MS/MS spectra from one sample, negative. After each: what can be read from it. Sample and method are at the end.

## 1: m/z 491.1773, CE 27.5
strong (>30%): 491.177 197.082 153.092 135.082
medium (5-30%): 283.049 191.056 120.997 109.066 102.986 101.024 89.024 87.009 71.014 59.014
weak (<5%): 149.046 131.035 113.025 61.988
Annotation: Likely formula C21H32O13 ([M-H]-, ion C21H31O13-). Class: Prenol lipids. Confidence 0.99.
Assigned peaks: 491.177 C21H31O13- (precursor); 197.082 C10H13O4-; 191.056 C7H11O6-; 153.092 C9H13O2-; 149.046 C5H9O5-; 135.082 C9H11O-; 131.035 C5H7O4-; 113.025 C5H5O3-; 109.066 C7H9O-; 101.024 C4H5O3-; 89.024 C3H5O3-; 87.009 C3H3O3-; 71.014 C3H3O2-; 59.014 C2H3O2-

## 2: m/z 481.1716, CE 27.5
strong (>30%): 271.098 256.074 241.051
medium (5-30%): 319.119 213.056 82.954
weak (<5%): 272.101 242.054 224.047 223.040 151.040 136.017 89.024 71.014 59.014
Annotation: Likely formula C23H30O11 ([M-H]-, ion C23H29O11-). Class: Stilbenes. Confidence 0.92.
Chance of each structure for C23H30O11 [M-H]-: COc1cc(C(CO)C(O)c2ccc(OC3OC(CO)C(O)C(O)C3O)c(OC)c2)ccc1O, p=0.19; COc1cc(C(O)C(CO)c2ccc(OC3OC(CO)C(O)C(O)C3O)c(OC)c2)ccc1O (in silico), p=0.07; something else, p=0.74
Assigned peaks: 319.119 C17H19O6-; 271.098 C16H15O4-; 256.074 C15H12O4-•; 241.051 C14H9O4-; 213.056 C13H9O3-

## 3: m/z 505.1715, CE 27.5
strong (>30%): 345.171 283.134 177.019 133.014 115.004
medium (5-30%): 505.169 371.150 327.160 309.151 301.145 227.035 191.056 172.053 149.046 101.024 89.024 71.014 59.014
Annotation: Likely formula C25H30O11 ([M-H]-, ion C25H29O11-). Confidence 0.94.
Assigned peaks: 505.169 C25H29O11- (precursor); 345.171 C20H25O5-; 309.151 C20H21O3-; 301.145 C18H21O4-; 283.134 C18H19O3-; 227.035 C13H7O4-; 191.056 C7H11O6-; 177.019 C9H5O4-; 149.046 C5H9O5-; 133.014 C4H5O5-; 115.004 C4H3O4-; 101.024 C4H5O3-; 89.024 C3H5O3-; 71.014 C3H3O2-; 59.014 C2H3O2-

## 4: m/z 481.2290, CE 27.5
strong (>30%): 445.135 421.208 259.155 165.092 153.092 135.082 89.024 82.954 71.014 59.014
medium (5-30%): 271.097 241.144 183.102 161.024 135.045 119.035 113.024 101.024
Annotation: The ion is C21H37O12-. Confidence 0.96.
Assigned peaks: 421.208 C19H33O10- loss of C2H4O2; 259.155 C13H23O5-; 241.144 C13H21O4-; 183.102 C10H15O3-; 165.092 C10H13O2-; 161.024 C9H5O3-; 153.092 C9H13O2-; 135.082 C9H11O-; 135.045 C8H7O2-; 119.035 C4H7O4-; 113.024 C5H5O3-; 101.024 C4H5O3-; 89.024 C3H5O3-; 71.014 C3H3O2-; 59.014 C2H3O2-

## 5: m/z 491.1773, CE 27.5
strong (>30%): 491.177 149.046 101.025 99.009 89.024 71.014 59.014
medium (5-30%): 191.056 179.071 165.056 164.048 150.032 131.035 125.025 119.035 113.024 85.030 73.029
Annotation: Likely formula C19H28O11 ([M+CH3COO]-, ion C21H31O13-). Confidence 0.90.
Chance of each structure for C19H28O11 [M+CH3COO]-: OCCc1ccc(OC2OC(COC3OCC(O)(CO)C3O)C(O)C(O)C2O)cc1, p=0.18; something else, p=0.82
Assigned peaks: 491.177 C21H31O13- (precursor); 191.056 C7H11O6-; 179.071 C10H11O3-; 165.056 C9H9O3-; 164.048 C9H8O3-•; 149.046 C5H9O5-; 131.035 C5H7O4-; 125.025 C6H5O3-; 119.035 C4H7O4-; 113.024 C5H5O3-; 101.025 C4H5O3-; 99.009 C4H3O3-; 89.024 C3H5O3-; 85.030 C4H5O2-; 73.029 C3H5O2-; 71.014 C3H3O2-; 59.014 C2H3O2-

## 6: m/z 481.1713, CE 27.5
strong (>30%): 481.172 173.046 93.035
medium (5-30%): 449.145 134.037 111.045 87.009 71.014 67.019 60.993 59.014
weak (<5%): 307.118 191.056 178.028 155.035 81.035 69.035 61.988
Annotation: Likely formula C23H30O11 ([M-H]-, ion C23H29O11-). Class: Organooxygen compounds. Confidence 0.95.
Assigned peaks: 481.172 C23H29O11- (precursor); 449.145 C22H25O10- loss of CH4O; 191.056 C7H11O6-; 173.046 C7H9O5-; 134.037 C8H6O2-•; 111.045 C6H7O2-; 93.035 C6H5O-; 87.009 C3H3O3-; 71.014 C3H3O2-; 69.035 C4H5O-; 67.019 C4H3O-; 60.993 CHO3-; 59.014 C2H3O2-

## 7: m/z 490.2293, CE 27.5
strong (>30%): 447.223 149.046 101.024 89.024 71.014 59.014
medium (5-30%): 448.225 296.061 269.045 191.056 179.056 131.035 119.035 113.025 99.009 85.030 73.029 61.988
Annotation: Tentative composition C22H36NO11-. Confidence 0.53.
Assigned peaks: 447.223 C21H35O10- loss of HNCO; 269.045 C15H9O5-; 191.056 C7H11O6-; 179.056 C6H11O6-; 149.046 C5H9O5-; 131.035 C5H7O4-; 119.035 C4H7O4-; 113.025 C5H5O3-; 101.024 C4H5O3-; 99.009 C4H3O3-; 89.024 C3H5O3-; 85.030 C4H5O2-; 73.029 C3H5O2-; 71.014 C3H3O2-; 59.014 C2H3O2-

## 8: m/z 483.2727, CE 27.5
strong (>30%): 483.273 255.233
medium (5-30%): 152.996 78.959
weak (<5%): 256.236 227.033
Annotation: Fragments are those of a lysophosphatidylglycerol. Mass fits LPG 16:0, C22H45O9P, as [M-H]-.
Assigned peaks: 483.273 C22H44O9P- (precursor); 255.233 C16H31O2-; 152.996 C3H6O5P-; 78.959 O3P-

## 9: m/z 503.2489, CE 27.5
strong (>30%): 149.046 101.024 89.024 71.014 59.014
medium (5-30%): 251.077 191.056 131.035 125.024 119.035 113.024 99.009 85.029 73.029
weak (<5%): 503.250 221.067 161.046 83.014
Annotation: Likely formula C24H40O11 ([M-H]-, ion C24H39O11-). Confidence 0.97.
Assigned peaks: 503.250 C24H39O11- (precursor); 251.077 C9H15O8-; 191.056 C7H11O6-; 161.046 C6H9O5-; 149.046 C5H9O5-; 131.035 C5H7O4-; 125.024 C6H5O3-; 119.035 C4H7O4-; 113.024 C5H5O3-; 101.024 C4H5O3-; 99.009 C4H3O3-; 89.024 C3H5O3-; 85.029 C4H5O2-; 73.029 C3H5O2-; 71.014 C3H3O2-; 59.014 C2H3O2-

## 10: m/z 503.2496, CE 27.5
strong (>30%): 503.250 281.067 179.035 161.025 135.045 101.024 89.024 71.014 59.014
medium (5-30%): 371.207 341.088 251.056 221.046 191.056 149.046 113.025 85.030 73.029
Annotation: Likely formula C24H40O11 ([M-H]-, ion C24H39O11-). Confidence 0.92.
Assigned peaks: 503.250 C24H39O11- (precursor); 371.207 C19H31O7-; 251.056 C12H11O6-; 221.046 C11H9O5-; 191.056 C7H11O6-; 179.035 C9H7O4-; 161.025 C9H5O3-; 149.046 C5H9O5-; 135.045 C8H7O2-; 113.025 C5H5O3-; 101.024 C4H5O3-; 89.024 C3H5O3-; 85.030 C4H5O2-; 73.029 C3H5O2-; 71.014 C3H3O2-; 59.014 C2H3O2-

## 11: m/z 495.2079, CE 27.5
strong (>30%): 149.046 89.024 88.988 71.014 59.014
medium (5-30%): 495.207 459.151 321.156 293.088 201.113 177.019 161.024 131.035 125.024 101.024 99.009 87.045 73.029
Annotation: The ion is best explained as C21H35O13-.
Assigned peaks: 495.207 C21H35O13- (precursor); 321.156 C14H25O8-; 293.088 C11H17O9-; 201.113 C10H17O4-; 177.019 C9H5O4-; 161.024 C9H5O3-; 149.046 C5H9O5-; 131.035 C5H7O4-; 125.024 C6H5O3-; 101.024 C4H5O3-; 99.009 C4H3O3-; 89.024 C3H5O3-; 88.988 C2HO4-; 87.045 C4H7O2-; 73.029 C3H5O2-; 71.014 C3H3O2-; 59.014 C2H3O2-

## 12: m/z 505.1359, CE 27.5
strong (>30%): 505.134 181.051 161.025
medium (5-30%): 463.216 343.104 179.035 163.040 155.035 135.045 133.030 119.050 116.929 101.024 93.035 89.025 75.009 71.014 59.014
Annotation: Likely formula C24H26O12 ([M-H]-, ion C24H25O12-). Confidence 0.97.
Assigned peaks: 505.134 C24H25O12- (precursor); 343.104 C15H19O9-; 181.051 C9H9O4-; 179.035 C9H7O4-; 163.040 C9H7O3-; 161.025 C9H5O3-; 155.035 C7H7O4-; 135.045 C8H7O2-; 133.030 C8H5O2-; 119.050 C8H7O-; 101.024 C4H5O3-; 93.035 C6H5O-; 89.025 C3H5O3-; 75.009 C2H3O3-; 71.014 C3H3O2-; 59.014 C2H3O2-

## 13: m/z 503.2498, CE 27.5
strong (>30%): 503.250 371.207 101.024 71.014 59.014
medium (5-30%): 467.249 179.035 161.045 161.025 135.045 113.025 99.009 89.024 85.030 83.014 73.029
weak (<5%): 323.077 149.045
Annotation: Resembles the [M-H]- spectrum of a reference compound (CC1(C)C2CC=C(COC3OC(COC4OCC(O)(CO)C4O)C(O)C(O)C3O)C1C2, m/z 445.2079); the precursor differs by +C3H6O. Ion C24H39O11-, neutral C24H40O11. Treat the relationship as a lead only.
Assigned peaks: 503.250 C24H39O11- (precursor); 371.207 C19H31O7-; 161.045 C6H9O5-; 149.045 C5H9O5-; 113.025 C5H5O3-; 101.024 C4H5O3-; 99.009 C4H3O3-; 89.024 C3H5O3-; 85.030 C4H5O2-; 83.014 C4H3O2-; 73.029 C3H5O2-; 71.014 C3H3O2-; 59.014 C2H3O2-

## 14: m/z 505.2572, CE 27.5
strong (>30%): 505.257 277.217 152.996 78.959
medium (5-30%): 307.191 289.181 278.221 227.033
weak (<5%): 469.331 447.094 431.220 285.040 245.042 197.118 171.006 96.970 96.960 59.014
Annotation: Lipid: LPG 18:3 (C24H43O9P, [M-H]-).
Assigned peaks: 505.257 C24H42O9P- (precursor); 307.191 C18H27O4-; 289.181 C18H25O3-; 277.217 C18H29O2-; 227.033 C6H12O7P-; 197.118 C11H17O3-; 152.996 C3H6O5P-; 78.959 O3P-

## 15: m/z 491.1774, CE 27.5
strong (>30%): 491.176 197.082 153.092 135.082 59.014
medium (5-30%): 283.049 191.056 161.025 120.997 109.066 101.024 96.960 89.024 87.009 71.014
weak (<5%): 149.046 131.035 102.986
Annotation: Likely formula C21H32O13 ([M-H]-, ion C21H31O13-). Class: Prenol lipids. Confidence 0.99.
Assigned peaks: 491.176 C21H31O13- (precursor); 197.082 C10H13O4-; 191.056 C7H11O6-; 161.025 C9H5O3-; 153.092 C9H13O2-; 149.046 C5H9O5-; 135.082 C9H11O-; 131.035 C5H7O4-; 109.066 C7H9O-; 101.024 C4H5O3-; 89.024 C3H5O3-; 87.009 C3H3O3-; 71.014 C3H3O2-; 59.014 C2H3O2-

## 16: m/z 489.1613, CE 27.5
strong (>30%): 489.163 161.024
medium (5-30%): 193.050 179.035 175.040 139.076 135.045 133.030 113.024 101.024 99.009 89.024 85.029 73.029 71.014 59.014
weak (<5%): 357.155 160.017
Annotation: Likely formula C21H30O13 ([M-H]-, ion C21H29O13-). Class: Fatty Acyls. Confidence 0.96.
Chance of each structure for C21H30O13 [M-H]-: CC(O)C(O)C(O)C(O)COC1OC(COC(=O)C=Cc2ccc(O)c(O)c2)C(O)C(O)C1O, p=0.30; something else, p=0.70
Assigned peaks: 489.163 C21H29O13- (precursor); 357.155 C17H25O8-; 193.050 C10H9O4-; 179.035 C9H7O4-; 175.040 C10H7O3-; 161.024 C9H5O3-; 139.076 C8H11O2-; 135.045 C8H7O2-; 133.030 C8H5O2-; 113.024 C5H5O3-; 101.024 C4H5O3-; 99.009 C4H3O3-; 89.024 C3H5O3-; 85.029 C4H5O2-; 73.029 C3H5O2-; 71.014 C3H3O2-; 59.014 C2H3O2-

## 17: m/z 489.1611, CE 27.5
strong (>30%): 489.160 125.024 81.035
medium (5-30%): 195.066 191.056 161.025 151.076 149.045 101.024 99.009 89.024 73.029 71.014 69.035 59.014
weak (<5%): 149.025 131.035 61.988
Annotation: Likely formula C21H30O13 ([M-H]-, ion C21H29O13-). Class: Organooxygen compounds. Confidence 0.99.
Chance of each structure for C21H30O13 [M-H]-: 6'-O-beta-D-Apiofuranosylsweroside, C=CC1C(OC2OC(COC3OCC(O)(CO)C3O)C(O)C(O)C2O)OC=C2C(=O)OCCC21, p=0.15; something else, p=0.85
Assigned peaks: 489.160 C21H29O13- (precursor); 195.066 C10H11O4-; 191.056 C7H11O6-; 161.025 C9H5O3-; 151.076 C9H11O2-; 149.045 C5H9O5-; 131.035 C5H7O4-; 125.024 C6H5O3-; 101.024 C4H5O3-; 99.009 C4H3O3-; 89.024 C3H5O3-; 81.035 C5H5O-; 73.029 C3H5O2-; 71.014 C3H3O2-; 69.035 C4H5O-; 59.014 C2H3O2-

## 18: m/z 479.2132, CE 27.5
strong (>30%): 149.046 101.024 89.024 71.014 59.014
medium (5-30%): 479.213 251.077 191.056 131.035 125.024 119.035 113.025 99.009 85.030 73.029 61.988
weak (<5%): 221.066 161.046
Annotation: The ion is C21H35O12-. Confidence 1.00.
Assigned peaks: 479.213 C21H35O12- (precursor); 251.077 C9H15O8-; 191.056 C7H11O6-; 161.046 C6H9O5-; 149.046 C5H9O5-; 131.035 C5H7O4-; 125.024 C6H5O3-; 119.035 C4H7O4-; 113.025 C5H5O3-; 101.024 C4H5O3-; 99.009 C4H3O3-; 89.024 C3H5O3-; 85.030 C4H5O2-; 73.029 C3H5O2-; 71.014 C3H3O2-; 59.014 C2H3O2-

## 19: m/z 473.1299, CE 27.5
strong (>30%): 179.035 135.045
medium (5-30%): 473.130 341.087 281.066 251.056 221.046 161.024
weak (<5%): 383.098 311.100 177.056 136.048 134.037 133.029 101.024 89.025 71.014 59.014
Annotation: Likely formula C20H26O13 ([M-H]-, ion C20H25O13-). Class: Organooxygen compounds. Confidence 0.97.
Assigned peaks: 473.130 C20H25O13- (precursor); 311.100 C11H19O10-; 281.066 C13H13O7-; 251.056 C12H11O6-; 221.046 C11H9O5-; 179.035 C9H7O4-; 177.056 C10H9O3-; 161.024 C9H5O3-; 135.045 C8H7O2-; 133.029 C8H5O2-; 59.014 C2H3O2-

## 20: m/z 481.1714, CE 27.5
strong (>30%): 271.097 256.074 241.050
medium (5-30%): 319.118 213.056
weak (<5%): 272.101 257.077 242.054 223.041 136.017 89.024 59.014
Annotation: Likely formula C23H30O11 ([M-H]-, ion C23H29O11-). Class: Stilbenes. Confidence 0.92.
Chance of each structure for C23H30O11 [M-H]-: COc1cc(C(CO)C(O)c2ccc(OC3OC(CO)C(O)C(O)C3O)c(OC)c2)ccc1O, p=0.19; COc1cc(C(O)C(CO)c2ccc(OC3OC(CO)C(O)C(O)C3O)c(OC)c2)ccc1O (in silico), p=0.07; something else, p=0.74
Assigned peaks: 271.097 C16H15O4-; 256.074 C15H12O4-•; 241.050 C14H9O4-; 213.056 C13H9O3-
